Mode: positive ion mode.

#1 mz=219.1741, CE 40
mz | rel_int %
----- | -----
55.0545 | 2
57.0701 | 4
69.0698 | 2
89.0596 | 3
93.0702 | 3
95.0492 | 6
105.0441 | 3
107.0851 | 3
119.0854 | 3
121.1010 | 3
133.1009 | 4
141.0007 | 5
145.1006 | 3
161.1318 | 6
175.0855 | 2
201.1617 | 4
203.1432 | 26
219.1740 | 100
Ion formula C15H23O+; adduct and structure open. RT 1244 s.
Peak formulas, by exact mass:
  219.1740 = C15H23O+ (precursor)
  203.1432 = C14H19O+ (CH4 lost)
  161.1318 = C12H17+ (C3H6O lost)
  145.1006 = C11H13+ (C4H10O lost)
  133.1009 = C10H13+ (C5H10O lost)
  121.1010 = C9H13+ (C6H10O lost)
  119.0854 = C9H11+ (C6H12O lost)
  107.0851 = C8H11+ (C7H12O lost)
  95.0492 = C6H7O+ (C9H16 lost)
  93.0702 = C7H9+ (C8H14O lost)
  69.0698 = C5H9+ (C10H14O lost)
  57.0701 = C4H9+ (C11H14O lost)
  55.0545 = C4H7+ (C11H16O lost)

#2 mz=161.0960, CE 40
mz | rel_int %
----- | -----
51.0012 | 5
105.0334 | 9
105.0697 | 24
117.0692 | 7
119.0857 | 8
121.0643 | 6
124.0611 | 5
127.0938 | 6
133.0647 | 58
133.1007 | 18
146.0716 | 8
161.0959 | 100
Ion formula C11H13O+; adduct and structure open. Possibly formed in the source. RT 1244 s.
Peak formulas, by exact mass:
  161.0959 = C11H13O+ (precursor)
  146.0716 = C10H10O+•
  133.1007 = C10H13+ (CO lost)
  133.0647 = C9H9O+ (C2H4 lost)
  121.0643 = C8H9O+ (C3H4 lost)
  119.0857 = C9H11+ (C2H2O lost)
  117.0692 = C9H9+ (C2H4O lost)
  105.0697 = C8H9+ (C3H4O lost)
  105.0334 = C7H5O+ (C4H8 lost)

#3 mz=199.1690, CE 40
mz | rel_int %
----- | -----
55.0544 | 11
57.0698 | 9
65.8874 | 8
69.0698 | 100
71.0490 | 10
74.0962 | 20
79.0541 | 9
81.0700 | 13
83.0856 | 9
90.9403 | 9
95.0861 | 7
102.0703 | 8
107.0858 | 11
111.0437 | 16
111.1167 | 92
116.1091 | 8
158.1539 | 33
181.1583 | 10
Ion formula C12H23O2+; adduct and structure open. Possibly formed in the source. RT 1244 s.
Peak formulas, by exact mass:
  181.1583 = C12H21O+ (H2O lost)
  111.1167 = C8H15+ (C4H8O2 lost)
  107.0858 = C8H11+ (C4H12O2 lost)
  95.0861 = C7H11+ (C5H12O2 lost)
  83.0856 = C6H11+ (C6H12O2 lost)
  81.0700 = C6H9+ (C6H14O2 lost)
  79.0541 = C6H7+ (C6H16O2 lost)
  71.0490 = C4H7O+ (C8H16O lost)
  69.0698 = C5H9+ (C7H14O2 lost)
  57.0698 = C4H9+ (C8H14O2 lost)
  55.0544 = C4H7+ (C8H16O2 lost)

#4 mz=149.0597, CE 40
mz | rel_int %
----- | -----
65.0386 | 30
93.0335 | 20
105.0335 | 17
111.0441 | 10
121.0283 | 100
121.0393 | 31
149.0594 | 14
Ion formula C9H9O2+; adduct and structure open. RT 1244 s.
Chance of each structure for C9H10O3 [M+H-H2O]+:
  Ethyl salicylate, CCOC(=O)c1ccccc1O, p=0.20
  2-Ethoxybenzoic acid, CCOc1ccccc1C(=O)O, p=0.03
  other, p=0.77
Peak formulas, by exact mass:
  149.0594 = C9H9O2+ (precursor)
  121.0283 = C7H5O2+ (C2H4 lost)
  111.0441 = C6H7O2+ (C3H2 lost)
  105.0335 = C7H5O+ (C2H4O lost)
  93.0335 = C6H5O+ (C3H4O lost)
  65.0386 = C5H5+ (C4H4O2 lost)

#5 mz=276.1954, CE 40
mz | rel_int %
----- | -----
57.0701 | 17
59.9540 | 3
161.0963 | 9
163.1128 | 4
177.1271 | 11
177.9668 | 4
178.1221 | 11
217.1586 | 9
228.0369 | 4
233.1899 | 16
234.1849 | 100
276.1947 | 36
Ion formula C17H26NO2+; adduct and structure open. RT 1245 s.
Peak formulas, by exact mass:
  276.1947 = C17H26NO2+ (precursor)
  234.1849 = C15H24NO+ (C2H2O lost)
  233.1899 = C16H25O+ (HNCO lost)
  217.1586 = C15H21O+ (C2H5NO lost)
  178.1221 = C11H16NO+ (C6H10O lost)
  177.1271 = C12H17O+ (C5H9NO lost)
  161.0963 = C11H13O+ (C6H13NO lost)
  57.0701 = C4H9+

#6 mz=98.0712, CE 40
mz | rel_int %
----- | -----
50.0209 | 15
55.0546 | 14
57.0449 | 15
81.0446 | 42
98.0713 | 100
Ion formula C4H8N3+; adduct and structure open. RT 1245 s.
Peak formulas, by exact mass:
  98.0713 = C4H8N3+ (precursor)
  81.0446 = C4H5N2+ (NH3 lost)
  57.0449 = C2H5N2+ (C2H3N lost)

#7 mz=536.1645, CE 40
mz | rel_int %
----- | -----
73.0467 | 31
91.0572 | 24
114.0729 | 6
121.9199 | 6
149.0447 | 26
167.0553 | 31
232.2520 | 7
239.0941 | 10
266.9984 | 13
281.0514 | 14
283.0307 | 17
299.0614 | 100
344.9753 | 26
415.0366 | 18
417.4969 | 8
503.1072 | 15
No annotation. RT 1244 s.

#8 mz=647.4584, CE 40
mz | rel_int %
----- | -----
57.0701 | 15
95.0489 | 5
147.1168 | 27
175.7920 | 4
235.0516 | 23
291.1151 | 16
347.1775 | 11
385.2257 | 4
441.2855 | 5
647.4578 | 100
Ion C42H64O3P+, likely [M+H]+ of C42H63O3P; structure open. Class: Benzene and substituted derivatives. RT 1244 s.
Chance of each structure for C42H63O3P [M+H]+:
  Irgafos 168, CC(C)(C)c1ccc(OP(Oc2ccc(C(C)(C)C)cc2C(C)(C)C)Oc2ccc(C(C)(C)C)cc2C(C)(C)C)c(C(C)(C)C)c1, p=0.30
  tris(3,5-ditert-butylphenyl) phosphite, CC(C)(C)c1cc(OP(Oc2cc(C(C)(C)C)cc(C(C)(C)C)c2)Oc2cc(C(C)(C)C)cc(C(C)(C)C)c2)cc(C(C)(C)C)c1, p=0.07
  other, p=0.63
Peak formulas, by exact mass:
  647.4578 = C42H64O3P+ (precursor)
  347.1775 = C20H28O3P+
  291.1151 = C16H20O3P+
  235.0516 = C12H12O3P+
  147.1168 = C11H15+
  57.0701 = C4H9+

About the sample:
MS platform: Thermo Q Exactive HF-X Orbitrap
Sample: run type: pooled QC; method: data-dependent MS/MS, positive mode; chromatography: HILIC; SeQuant ZIC- pHILIC (150 x 2.1mm,5um); material: Brain
Project: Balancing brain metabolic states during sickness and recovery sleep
